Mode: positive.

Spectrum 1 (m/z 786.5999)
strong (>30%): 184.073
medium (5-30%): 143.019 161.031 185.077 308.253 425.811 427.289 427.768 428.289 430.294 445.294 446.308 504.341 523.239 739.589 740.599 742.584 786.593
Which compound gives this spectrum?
Lipid: PC 36:2 (C44H84NO8P, [M+H]+). Retention 10.1 min.
Peak assignments: 184.073: C5H15NO4P+; 445.294: C20H46O8P+; 504.341: C26H51NO6P+; 740.599: C43H83NO6P+ loss of CH2O2; 742.584: C42H81NO7P+ loss of C2H4O; 786.593: C44H85NO8P+ precursor

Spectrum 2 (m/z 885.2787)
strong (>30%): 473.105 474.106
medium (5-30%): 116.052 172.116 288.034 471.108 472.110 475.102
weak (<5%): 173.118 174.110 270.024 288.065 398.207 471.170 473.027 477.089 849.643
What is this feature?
No confident match or formula. Retention 10.6 min.

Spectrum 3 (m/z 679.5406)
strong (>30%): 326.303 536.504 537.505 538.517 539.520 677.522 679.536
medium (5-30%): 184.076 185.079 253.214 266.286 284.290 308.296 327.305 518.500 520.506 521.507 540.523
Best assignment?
Composition C36H76N2O7P+; not identified further. Class: Organic phosphoric acids and derivatives. (p = 0.97). Retention 11.0 min.
Peak assignments: 184.076: C12H10NO+; 253.214: C16H29O2+; 266.286: C18H36N+; 308.296: C20H38NO+; 326.303: C20H40NO2+; 521.507: C33H65N2O2+; 536.504: C34H66NO3+; 538.517: C34H68NO3+; 679.536: C36H76N2O7P+ precursor

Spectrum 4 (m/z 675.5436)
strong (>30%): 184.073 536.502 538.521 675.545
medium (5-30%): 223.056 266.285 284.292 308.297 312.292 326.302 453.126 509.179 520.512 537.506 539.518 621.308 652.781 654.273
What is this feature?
SM 32:1;O2, C37H75N2O6P, [M+H]+; sphingomyelin by its class-specific fragments. Retention 11.0 min.
Peak assignments: 184.073: C5H15NO4P+; 266.285: C18H36N+; 284.292: C18H38NO+; 308.297: C20H38NO+; 312.292: C19H38NO2+; 326.302: C20H40NO2+; 520.512: C34H66NO2+; 538.521: C34H68NO3+; 539.518: C33H67N2O3+; 675.545: C37H76N2O6P+ precursor

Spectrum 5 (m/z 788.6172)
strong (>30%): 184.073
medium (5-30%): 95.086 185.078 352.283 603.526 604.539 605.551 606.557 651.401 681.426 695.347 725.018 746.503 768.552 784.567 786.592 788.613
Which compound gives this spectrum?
[M+H]+ of PC 36:1, C44H86NO8P (rule-based lipid annotation). Retention 10.5 min.
Peak assignments: 95.086: C7H11+; 184.073: C5H15NO4P+; 352.283: C21H38NO3+; 604.539: C35H75NO4P+; 605.551: C39H73O4+; 788.613: C44H87NO8P+ precursor

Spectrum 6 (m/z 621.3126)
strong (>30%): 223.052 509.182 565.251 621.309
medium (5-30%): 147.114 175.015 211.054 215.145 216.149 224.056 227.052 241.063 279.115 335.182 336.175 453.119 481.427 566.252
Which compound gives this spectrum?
C33H51O7P2+; most likely C33H50O7P2 as [M+H]+. No structure assigned. (p = 0.92). Retention 11.0 min.
Possible structures for C33H50O7P2 [M+H]+ (probability): CC(C)(C)c1ccc(OP2OCC3(CO2)COP(=O)(Oc2ccc(C(C)(C)C)cc2C(C)(C)C)OC3)c(C(C)(C)C)c1 11%; none of these 89%
Peak assignments: 175.015: C6H8O4P+; 215.145: C15H19O+; 453.119: C21H27O7P2+; 509.182: C25H35O7P2+; 565.251: C29H43O7P2+ loss of C4H8; 621.309: C33H51O7P2+ precursor

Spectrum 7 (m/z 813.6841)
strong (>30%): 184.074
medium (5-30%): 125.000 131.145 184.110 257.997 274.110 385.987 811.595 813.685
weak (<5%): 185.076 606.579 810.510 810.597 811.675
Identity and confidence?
Fragments are those of a sphingomyelin. Mass fits SM 42:2;O2, C47H93N2O6P, as [M+H]+. Retention 10.2 min.
Peak assignments: 184.074: C5H15NO4P+; 184.110: C6H19NO3P+; 813.685: C47H94N2O6P+ precursor

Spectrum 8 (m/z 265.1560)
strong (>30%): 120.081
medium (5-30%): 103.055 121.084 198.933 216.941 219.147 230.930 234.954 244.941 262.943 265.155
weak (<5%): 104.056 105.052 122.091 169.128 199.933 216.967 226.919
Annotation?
C14H21N2O3+; most likely C14H20N2O3 as [M+H]+. No structure assigned. Class: Carboxylic acids and derivatives. (p = 0.94). Retention 2.8 min.
Possible structures for C14H20N2O3 [M+H]+ (probability): Phenylalanylvaline, CC(C)C(NC(=O)C(N)Cc1ccccc1)C(=O)O 22%; none of these 78%
Peak assignments: 103.055: C8H7+; 120.081: C8H10N+; 265.155: C14H21N2O3+ precursor

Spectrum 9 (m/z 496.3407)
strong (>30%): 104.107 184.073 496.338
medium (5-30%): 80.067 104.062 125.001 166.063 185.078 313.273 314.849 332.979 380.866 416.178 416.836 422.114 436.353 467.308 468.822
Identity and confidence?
Lipid: LPC 16:0 (C24H50NO7P, [M+H]+). Branching and the place of the chain on the backbone are not determined. Retention 6.7 min.
Peak assignments: 104.107: C5H14NO+; 125.001: C2H6O4P+; 166.063: C5H13NO3P+; 184.073: C5H15NO4P+; 313.273: C19H37O3+; 496.338: C24H51NO7P+ precursor

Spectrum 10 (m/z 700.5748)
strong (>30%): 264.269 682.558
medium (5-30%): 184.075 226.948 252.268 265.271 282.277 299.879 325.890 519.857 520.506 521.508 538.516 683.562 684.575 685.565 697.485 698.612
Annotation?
hexosylceramide; HexCer 18:1;O2/16:0; C40H77NO8; [M+H]+. Retention 12.1 min.
Peak assignments: 252.268: C17H34N+; 264.269: C18H34N+; 282.277: C18H36NO+; 520.506: C34H66NO2+; 521.508: C38H65+; 538.516: C34H68NO3+; 682.558: C40H76NO7+ loss of H2O

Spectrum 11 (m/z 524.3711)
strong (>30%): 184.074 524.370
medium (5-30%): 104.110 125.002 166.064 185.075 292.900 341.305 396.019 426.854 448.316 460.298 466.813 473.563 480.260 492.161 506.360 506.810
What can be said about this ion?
Composition C26H55NO7P+; not identified further. Class: Glycerophospholipids. (p = 1.00). Retention 7.8 min.
Peak assignments: 125.002: C2H6O4P+; 184.074: C5H15NO4P+; 341.305: C21H41O3+; 448.316: C23H47NO5P+ loss of C3H8O2; 506.360: C26H53NO6P+ loss of H2O; 524.370: C26H55NO7P+ precursor

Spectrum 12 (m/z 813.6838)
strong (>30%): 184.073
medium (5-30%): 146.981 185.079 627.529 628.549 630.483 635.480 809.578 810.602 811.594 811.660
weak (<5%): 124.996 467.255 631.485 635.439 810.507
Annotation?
C47H94N2O6P+; most likely C47H93N2O6P as [M+H]+. No structure assigned. Class: Sphingolipids. (p = 0.92). Retention 10.8 min.
Peak assignments: 184.073: C5H15NO4P+; 630.483: C35H69NO6P+

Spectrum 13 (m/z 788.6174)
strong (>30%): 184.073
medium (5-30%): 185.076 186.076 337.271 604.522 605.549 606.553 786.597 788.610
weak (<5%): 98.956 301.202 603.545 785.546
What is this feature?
PC 36:1, C44H86NO8P, [M+H]+; phosphatidylcholine by its class-specific fragments. Retention 9.9 min.
Peak assignments: 184.073: C5H15NO4P+; 337.271: C21H37O3+; 788.610: C44H87NO8P+ precursor

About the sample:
Acquired on: maXis
Time: day 14 (visit 2)
Clinical group: chronic periodontitis
Method: C18 reversed-phase UPLC, maXis Q-TOF, positive ESI
Project: Periodontitis
